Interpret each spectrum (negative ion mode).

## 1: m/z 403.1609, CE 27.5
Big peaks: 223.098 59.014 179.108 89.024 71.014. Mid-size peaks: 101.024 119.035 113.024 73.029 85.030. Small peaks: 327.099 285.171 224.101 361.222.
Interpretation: Fragment formulas: 223.098 C12H15O4-, 59.014 C2H3O2-. Ion formula C18H27O10-; adduct and structure open.

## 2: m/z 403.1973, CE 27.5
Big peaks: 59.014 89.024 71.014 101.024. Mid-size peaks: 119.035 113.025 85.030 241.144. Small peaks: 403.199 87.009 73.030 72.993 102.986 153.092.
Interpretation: Main product ions: 89.024 C3H5O3-, 71.014 C3H3O2-, 59.014 C2H3O2-. Ion formula C19H31O9-; adduct and structure open.

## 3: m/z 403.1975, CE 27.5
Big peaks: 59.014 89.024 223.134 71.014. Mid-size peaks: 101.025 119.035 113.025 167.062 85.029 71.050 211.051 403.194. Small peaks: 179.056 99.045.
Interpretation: Fragment formulas: 223.134 C13H19O3-, 119.035 C4H7O4-, 101.025 C4H5O3-, 89.024 C3H5O3-, 71.014 C3H3O2-, 59.014 C2H3O2-. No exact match. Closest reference: 12:4+3O fatty acyl hexoside, O=C(O)CC1CCC(=O)C1CC=CCCOC1OC(CO)C(O)C(O)C1O ([M-H]- 387.1661), shifted by +16.0313 (+CH4). Ion C19H31O9-, neutral C19H32O9. The scaffold is a hypothesis. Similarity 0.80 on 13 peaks.

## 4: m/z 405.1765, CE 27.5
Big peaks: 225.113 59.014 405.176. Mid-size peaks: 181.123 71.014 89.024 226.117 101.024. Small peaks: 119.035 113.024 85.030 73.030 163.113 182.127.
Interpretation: Peaks explained: 225.113 C12H17O4-, 59.014 C2H3O2-. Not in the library, but it fragments like 12:4+3O fatty acyl hexoside (O=C(O)CC1CCC(=O)C1CC=CCCOC1OC(CO)C(O)C(O)C1O) offset by +18.0106 = +H2O. That gives C18H29O10-. The link is tentative. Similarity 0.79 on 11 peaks.

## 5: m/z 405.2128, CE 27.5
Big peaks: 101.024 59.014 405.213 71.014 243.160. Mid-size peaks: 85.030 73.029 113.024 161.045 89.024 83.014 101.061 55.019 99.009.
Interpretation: Fragments: 101.024 C4H5O3-, 71.014 C3H3O2-, 59.014 C2H3O2-. Ion formula C19H33O9-; adduct and structure open.

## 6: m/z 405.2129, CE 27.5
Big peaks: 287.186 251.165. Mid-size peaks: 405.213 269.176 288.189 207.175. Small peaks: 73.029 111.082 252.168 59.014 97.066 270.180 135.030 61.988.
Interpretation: Assigned ions: 287.186 C15H27O5-, 251.165 C15H23O3-. Best ion formula, uncertain: C19H33O9-.

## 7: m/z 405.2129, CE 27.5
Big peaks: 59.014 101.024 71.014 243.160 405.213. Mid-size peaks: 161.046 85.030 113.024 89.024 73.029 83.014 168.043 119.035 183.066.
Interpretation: Peaks explained: 161.046 C6H9O5-, 113.024 C5H5O3-, 101.024 C4H5O3-, 85.030 C4H5O2-, 71.014 C3H3O2-, 59.014 C2H3O2-. Level 3: related to the [M-H]- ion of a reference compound, CC(O)C=CC1C(C)C(OC2OC(CO)C(O)C(O)C2O)C(O)CC1(C)C, with +O (+15.9949 Da). Formula C19H34O9, [M-H]-. Probably an extra oxygen (hydroxylated or oxidized form); the site is not known. The formula is firmer than the structure.

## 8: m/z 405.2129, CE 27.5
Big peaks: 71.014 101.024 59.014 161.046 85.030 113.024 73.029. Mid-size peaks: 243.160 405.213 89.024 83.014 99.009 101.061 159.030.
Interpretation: Main product ions: 161.046 C6H9O5-, 113.024 C5H5O3-, 101.024 C4H5O3-, 85.030 C4H5O2-, 71.014 C3H3O2-, 59.014 C2H3O2-. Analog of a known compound (CC(O)C=CC1C(C)C(OC2OC(CO)C(O)C(O)C2O)C(O)CC1(C)C); mass difference +15.9949, +O. Ion C19H33O9-, neutral C19H34O9. Likely change: an extra oxygen (hydroxylated or oxidized form). The link is tentative.

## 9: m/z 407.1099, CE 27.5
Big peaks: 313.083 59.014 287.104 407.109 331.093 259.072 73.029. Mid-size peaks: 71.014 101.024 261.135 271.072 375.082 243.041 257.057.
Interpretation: Fragment formulas: 313.083 C16H13N2O5-, 287.104 C15H15N2O4-, 101.024 C4H5O3-, 73.029 C3H5O2-, 71.014 C3H3O2-, 59.014 C2H3O2-. Likely formula C18H20N2O9 ([M-H]-, ion C18H19N2O9-).

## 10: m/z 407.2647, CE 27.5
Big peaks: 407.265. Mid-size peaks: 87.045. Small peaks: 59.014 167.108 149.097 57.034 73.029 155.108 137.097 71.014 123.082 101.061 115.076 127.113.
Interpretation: Main product ions: 167.108 C10H15O2-, 87.045 C4H7O2-, 59.014 C2H3O2-. Best ion formula, uncertain: C20H39O8-.

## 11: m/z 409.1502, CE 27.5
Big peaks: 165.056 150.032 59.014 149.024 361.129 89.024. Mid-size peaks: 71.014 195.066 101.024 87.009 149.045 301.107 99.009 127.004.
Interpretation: Ion formula C20H25O9-; adduct and structure open.

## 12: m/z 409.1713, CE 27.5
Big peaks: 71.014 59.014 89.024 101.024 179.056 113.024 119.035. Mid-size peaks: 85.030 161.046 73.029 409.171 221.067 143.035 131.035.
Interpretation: Main product ions: 101.024 C4H5O3-, 89.024 C3H5O3-, 71.014 C3H3O2-, 59.014 C2H3O2-. Ion formula C17H29O11-; adduct and structure open.

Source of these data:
Organism listed for the study: Euonymus alatus
Acquired on: Q Exactive
Data set: Reference metabolome of Euonymus alatus, several tissues, redundant spectra removed
